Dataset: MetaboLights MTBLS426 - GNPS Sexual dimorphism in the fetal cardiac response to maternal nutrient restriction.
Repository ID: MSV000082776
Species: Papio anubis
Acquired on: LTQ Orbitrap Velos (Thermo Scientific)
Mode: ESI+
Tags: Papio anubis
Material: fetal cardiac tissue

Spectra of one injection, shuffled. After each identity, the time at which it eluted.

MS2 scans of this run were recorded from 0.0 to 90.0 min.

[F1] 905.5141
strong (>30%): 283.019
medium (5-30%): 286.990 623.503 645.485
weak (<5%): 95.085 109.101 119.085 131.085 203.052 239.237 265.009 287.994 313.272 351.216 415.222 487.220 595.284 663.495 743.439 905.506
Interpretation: [M+Na]+ of PI 38:6, C47H79O13P. tR 41.72 min.
Peaks:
  m/z 905.506 C47H79NaO13P+ precursor
  m/z 283.019 C6H13NaO9P+

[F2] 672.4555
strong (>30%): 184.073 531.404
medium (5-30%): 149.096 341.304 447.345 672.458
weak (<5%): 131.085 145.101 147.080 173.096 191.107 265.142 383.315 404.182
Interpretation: Fragments are those of a phosphatidylcholine. Mass fits PC 28:3, C36H66NO8P, as [M+H]+. tR 28.02 min.
Peaks:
  m/z 672.458 C36H67NO8P+ precursor
  m/z 531.404 C33H55O5+
  m/z 447.345 C28H47O4+
  m/z 341.304 C21H41O3+
  m/z 184.073 C5H15NO4P+
  m/z 149.096 C10H13O+

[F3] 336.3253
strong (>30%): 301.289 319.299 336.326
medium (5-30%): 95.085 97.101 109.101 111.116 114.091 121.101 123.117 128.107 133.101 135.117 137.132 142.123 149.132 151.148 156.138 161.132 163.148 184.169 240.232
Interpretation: Ion formula C22H42NO+; adduct and structure open. tR 31.51 min.
Peaks:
  m/z 336.326 C22H42NO+ precursor
  m/z 319.299 C22H39O+
  m/z 301.289 C22H37+
  m/z 240.232 C15H30NO+
  m/z 184.169 C11H22NO+
  m/z 163.148 C12H19+
  m/z 161.132 C12H17+
  m/z 156.138 C9H18NO+
  m/z 151.148 C11H19+
  m/z 149.132 C11H17+
  m/z 142.123 C8H16NO+
  m/z 137.132 C10H17+
  m/z 135.117 C10H15+
  m/z 133.101 C10H13+
  m/z 128.107 C7H14NO+
  m/z 123.117 C9H15+
  m/z 121.101 C9H13+
  m/z 114.091 C6H12NO+
  m/z 111.116 C8H15+
  m/z 109.101 C8H13+
  m/z 97.101 C7H13+
  m/z 95.085 C7H11+

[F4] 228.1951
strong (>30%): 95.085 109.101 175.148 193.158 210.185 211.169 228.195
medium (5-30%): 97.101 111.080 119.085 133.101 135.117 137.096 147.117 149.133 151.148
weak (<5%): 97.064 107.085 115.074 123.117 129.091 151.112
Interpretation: Ion formula C13H26NO2+; adduct and structure open. tR 27.68 min.
Peaks:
  m/z 228.195 C13H26NO2+ precursor
  m/z 211.169 C13H23O2+
  m/z 210.185 C13H24NO+
  m/z 193.158 C13H21O+
  m/z 175.148 C13H19+
  m/z 151.148 C11H19+
  m/z 151.112 C10H15O+
  m/z 149.133 C11H17+
  m/z 147.117 C11H15+
  m/z 135.117 C10H15+
  m/z 133.101 C10H13+
  m/z 129.091 C7H13O2+
  m/z 123.117 C9H15+
  m/z 119.085 C9H11+
  m/z 111.080 C7H11O+
  m/z 109.101 C8H13+
  m/z 107.085 C8H11+
  m/z 97.101 C7H13+
  m/z 97.064 C6H9O+
  m/z 95.085 C7H11+

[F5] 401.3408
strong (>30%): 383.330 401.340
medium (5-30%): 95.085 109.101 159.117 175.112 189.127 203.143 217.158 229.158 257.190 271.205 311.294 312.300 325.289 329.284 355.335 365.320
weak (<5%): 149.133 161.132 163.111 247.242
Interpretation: Ion formula C27H45O2+; adduct and structure open. Likely class: Steroids and steroid derivatives. tR 34.48 min.
Peaks:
  m/z 401.340 C27H45O2+ precursor
  m/z 383.330 C27H43O+
  m/z 365.320 C27H41+
  m/z 355.335 C26H43+
  m/z 329.284 C23H37O+
  m/z 325.289 C24H37+
  m/z 311.294 C20H39O2+
  m/z 271.205 C19H27O+
  m/z 257.190 C18H25O+
  m/z 247.242 C18H31+
  m/z 229.158 C16H21O+
  m/z 217.158 C15H21O+
  m/z 203.143 C14H19O+
  m/z 189.127 C13H17O+
  m/z 175.112 C12H15O+
  m/z 163.111 C11H15O+
  m/z 161.132 C12H17+
  m/z 159.117 C12H15+
  m/z 149.133 C11H17+
  m/z 109.101 C8H13+
  m/z 95.085 C7H11+

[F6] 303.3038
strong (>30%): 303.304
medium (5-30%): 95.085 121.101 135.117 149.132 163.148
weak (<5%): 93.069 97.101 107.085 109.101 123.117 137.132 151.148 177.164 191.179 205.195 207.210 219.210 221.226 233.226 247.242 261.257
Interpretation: Ion formula C22H39+; adduct and structure open. tR 37.32 min.
Candidates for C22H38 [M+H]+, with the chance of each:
  11% CCC=CCC=CCC=CCC=CCCCCCCCCC (in silico)
  89% other
Peaks:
  m/z 303.304 C22H39+ precursor
  m/z 261.257 C19H33+
  m/z 247.242 C18H31+
  m/z 233.226 C17H29+
  m/z 221.226 C16H29+
  m/z 219.210 C16H27+
  m/z 207.210 C15H27+
  m/z 205.195 C15H25+
  m/z 191.179 C14H23+
  m/z 177.164 C13H21+
  m/z 163.148 C12H19+
  m/z 151.148 C11H19+
  m/z 149.132 C11H17+
  m/z 137.132 C10H17+
  m/z 135.117 C10H15+
  m/z 123.117 C9H15+
  m/z 121.101 C9H13+
  m/z 109.101 C8H13+
  m/z 107.085 C8H11+
  m/z 97.101 C7H13+
  m/z 95.085 C7H11+
  m/z 93.069 C7H9+

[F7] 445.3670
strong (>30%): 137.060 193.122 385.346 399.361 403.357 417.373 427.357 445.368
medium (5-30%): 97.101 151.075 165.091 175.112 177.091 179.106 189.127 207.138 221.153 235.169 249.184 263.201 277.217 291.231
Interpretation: Ion formula C29H49O3+; adduct and structure open. tR 39.73 min.
Peaks:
  m/z 445.368 C29H49O3+ precursor
  m/z 427.357 C29H47O2+
  m/z 417.373 C28H49O2+
  m/z 403.357 C27H47O2+
  m/z 399.361 C28H47O+
  m/z 385.346 C27H45O+
  m/z 291.231 C19H31O2+
  m/z 277.217 C18H29O2+
  m/z 263.201 C17H27O2+
  m/z 249.184 C16H25O2+
  m/z 235.169 C15H23O2+
  m/z 221.153 C14H21O2+
  m/z 207.138 C13H19O2+
  m/z 193.122 C12H17O2+
  m/z 189.127 C13H17O+
  m/z 179.106 C11H15O2+
  m/z 177.091 C11H13O2+
  m/z 175.112 C12H15O+
  m/z 165.091 C10H13O2+
  m/z 151.075 C9H11O2+
  m/z 137.060 C8H9O2+
  m/z 97.101 C7H13+

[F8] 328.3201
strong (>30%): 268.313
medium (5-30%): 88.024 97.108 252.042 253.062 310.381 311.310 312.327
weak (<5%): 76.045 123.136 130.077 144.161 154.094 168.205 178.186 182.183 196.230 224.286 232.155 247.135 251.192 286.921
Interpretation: Ion formula C20H42NO2+; adduct and structure open. tR 40.58 min.

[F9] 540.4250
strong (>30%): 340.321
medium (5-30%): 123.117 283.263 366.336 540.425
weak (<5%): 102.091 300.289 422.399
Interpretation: C31H58NO6+; most likely C31H57NO6 as [M+H]+. No structure assigned. tR 33.61 min.
Candidates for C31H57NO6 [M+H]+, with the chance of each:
  22% CCCCCCCCCCCCCCCC(=O)OCCN1C(C)(C)CC(OC(=O)CCC(=O)O)CC1(C)C (in silico)
  78% other
Peaks:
  m/z 540.425 C31H58NO6+ precursor
  m/z 366.336 C23H44NO2+
  m/z 340.321 C21H42NO2+
  m/z 300.289 C18H38NO2+
  m/z 283.263 C18H35O2+
  m/z 123.117 C9H15+

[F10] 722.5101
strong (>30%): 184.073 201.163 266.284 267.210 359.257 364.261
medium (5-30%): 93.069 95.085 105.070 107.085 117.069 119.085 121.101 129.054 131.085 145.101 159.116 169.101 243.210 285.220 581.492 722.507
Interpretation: Ion formula C41H73NO7P+; adduct and structure open. tR 41.86 min.
Peaks:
  m/z 722.507 C41H73NO7P+ precursor
  m/z 581.492 C39H65O3+
  m/z 359.257 C23H35O3+
  m/z 285.220 C20H29O+
  m/z 267.210 C20H27+
  m/z 266.284 C18H36N+
  m/z 243.210 C18H27+
  m/z 201.163 C15H21+
  m/z 184.073 C5H15NO4P+
  m/z 169.101 C13H13+
  m/z 159.116 C12H15+
  m/z 145.101 C11H13+
  m/z 131.085 C10H11+
  m/z 129.054 C6H9O3+
  m/z 121.101 C9H13+
  m/z 119.085 C9H11+
  m/z 117.069 C9H9+
  m/z 107.085 C8H11+
  m/z 105.070 C8H9+
  m/z 95.085 C7H11+
  m/z 93.069 C7H9+

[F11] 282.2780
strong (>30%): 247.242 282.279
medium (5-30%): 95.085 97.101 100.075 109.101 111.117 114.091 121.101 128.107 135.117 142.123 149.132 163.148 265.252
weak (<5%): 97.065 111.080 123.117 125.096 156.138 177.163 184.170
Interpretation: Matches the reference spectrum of FA 18:1 amide: C18H35NO, ion [M+H]+. tR 25.50 min.
Peaks:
  m/z 282.279 C18H36NO+ precursor
  m/z 265.252 C18H33O+
  m/z 247.242 C18H31+
  m/z 184.170 C11H22NO+
  m/z 156.138 C9H18NO+
  m/z 149.132 C11H17+
  m/z 142.123 C8H16NO+
  m/z 135.117 C10H15+
  m/z 128.107 C7H14NO+
  m/z 125.096 C8H13O+
  m/z 123.117 C9H15+
  m/z 121.101 C9H13+
  m/z 114.091 C6H12NO+
  m/z 111.117 C8H15+
  m/z 111.080 C7H11O+
  m/z 109.101 C8H13+
  m/z 100.075 C5H10NO+
  m/z 97.101 C7H13+
  m/z 97.065 C6H9O+
  m/z 95.085 C7H11+

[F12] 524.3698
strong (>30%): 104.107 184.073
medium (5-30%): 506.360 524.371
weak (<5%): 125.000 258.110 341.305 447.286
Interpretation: Level 3: LPC 18:0 | C26H54NO7P | [M+H]+. tR 23.98 min.
Peaks:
  m/z 524.371 C26H55NO7P+ precursor
  m/z 506.360 C26H53NO6P+
  m/z 184.073 C5H15NO4P+
  m/z 104.107 C5H14NO+

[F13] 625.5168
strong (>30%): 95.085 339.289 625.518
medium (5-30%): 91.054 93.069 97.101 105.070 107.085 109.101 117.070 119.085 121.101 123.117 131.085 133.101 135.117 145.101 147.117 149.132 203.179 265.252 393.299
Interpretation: C41H69O4+; most likely C41H70O5 as [M+H-H2O]+. No structure assigned. Likely class: Glycerolipids. tR 42.78 min.
Peaks:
  m/z 625.518 C41H69O4+ precursor
  m/z 393.299 C24H41O4+
  m/z 339.289 C21H39O3+
  m/z 265.252 C18H33O+
  m/z 203.179 C15H23+
  m/z 149.132 C11H17+
  m/z 147.117 C11H15+
  m/z 145.101 C11H13+
  m/z 135.117 C10H15+
  m/z 133.101 C10H13+
  m/z 131.085 C10H11+
  m/z 123.117 C9H15+
  m/z 121.101 C9H13+
  m/z 119.085 C9H11+
  m/z 117.070 C9H9+
  m/z 109.101 C8H13+
  m/z 107.085 C8H11+
  m/z 105.070 C8H9+
  m/z 97.101 C7H13+
  m/z 95.085 C7H11+
  m/z 93.069 C7H9+
  m/z 91.054 C7H7+

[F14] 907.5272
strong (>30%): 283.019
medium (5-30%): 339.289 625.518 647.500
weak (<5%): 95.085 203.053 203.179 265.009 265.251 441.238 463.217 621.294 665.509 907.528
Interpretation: C47H81NaO13P+; most likely C47H81O13P as [M+Na]+. No structure assigned. Likely class: Glycerophospholipids. tR 42.63 min.
Peaks:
  m/z 907.528 C47H81NaO13P+ precursor
  m/z 339.289 C21H39O3+
  m/z 283.019 C6H13NaO9P+

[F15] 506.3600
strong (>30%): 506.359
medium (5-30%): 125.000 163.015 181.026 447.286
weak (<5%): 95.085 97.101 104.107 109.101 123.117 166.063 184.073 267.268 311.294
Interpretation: LPC O-18:2, C26H52NO6P, [M+H]+ (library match). tR 24.05 min.
Peaks:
  m/z 506.359 C26H53NO6P+ precursor
  m/z 447.286 C23H44O6P+
  m/z 184.073 C5H15NO4P+
  m/z 181.026 C5H10O5P+
  m/z 163.015 C5H8O4P+
  m/z 125.000 C2H6O4P+

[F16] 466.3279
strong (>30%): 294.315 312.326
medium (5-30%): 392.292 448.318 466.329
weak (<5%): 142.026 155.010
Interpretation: C23H49NO6P+; most likely C23H48NO6P as [M+H]+. No structure assigned. tR 26.27 min.
Peaks:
  m/z 466.329 C23H49NO6P+ precursor
  m/z 448.318 C23H47NO5P+
  m/z 392.292 C20H43NO4P+
  m/z 312.326 C20H42NO+
  m/z 294.315 C20H40N+

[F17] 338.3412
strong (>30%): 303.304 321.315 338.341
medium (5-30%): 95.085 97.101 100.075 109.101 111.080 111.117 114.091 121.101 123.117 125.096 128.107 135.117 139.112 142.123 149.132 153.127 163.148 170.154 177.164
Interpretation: C22H44NO+; most likely C22H43NO as [M+H]+. No structure assigned. tR 38.94 min.
Peaks:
  m/z 338.341 C22H44NO+ precursor
  m/z 321.315 C22H41O+
  m/z 303.304 C22H39+
  m/z 177.164 C13H21+
  m/z 170.154 C10H20NO+
  m/z 163.148 C12H19+
  m/z 153.127 C10H17O+
  m/z 149.132 C11H17+
  m/z 142.123 C8H16NO+
  m/z 139.112 C9H15O+
  m/z 135.117 C10H15+
  m/z 128.107 C7H14NO+
  m/z 125.096 C8H13O+
  m/z 123.117 C9H15+
  m/z 121.101 C9H13+
  m/z 114.091 C6H12NO+
  m/z 111.117 C8H15+
  m/z 111.080 C7H11O+
  m/z 109.101 C8H13+
  m/z 100.075 C5H10NO+
  m/z 97.101 C7H13+
  m/z 95.085 C7H11+

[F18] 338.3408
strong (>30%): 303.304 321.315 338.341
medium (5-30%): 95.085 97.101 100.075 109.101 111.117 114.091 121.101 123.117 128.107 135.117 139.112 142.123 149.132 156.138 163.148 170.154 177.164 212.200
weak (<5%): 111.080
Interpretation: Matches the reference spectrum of FA 22:1 amide: C22H43NO, ion [M+H]+. tR 37.87 min.
Peaks:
  m/z 338.341 C22H44NO+ precursor
  m/z 321.315 C22H41O+
  m/z 303.304 C22H39+
  m/z 212.200 C13H26NO+
  m/z 177.164 C13H21+
  m/z 170.154 C10H20NO+
  m/z 163.148 C12H19+
  m/z 156.138 C9H18NO+
  m/z 149.132 C11H17+
  m/z 142.123 C8H16NO+
  m/z 139.112 C9H15O+
  m/z 135.117 C10H15+
  m/z 128.107 C7H14NO+
  m/z 123.117 C9H15+
  m/z 121.101 C9H13+
  m/z 114.091 C6H12NO+
  m/z 111.117 C8H15+
  m/z 109.101 C8H13+
  m/z 97.101 C7H13+
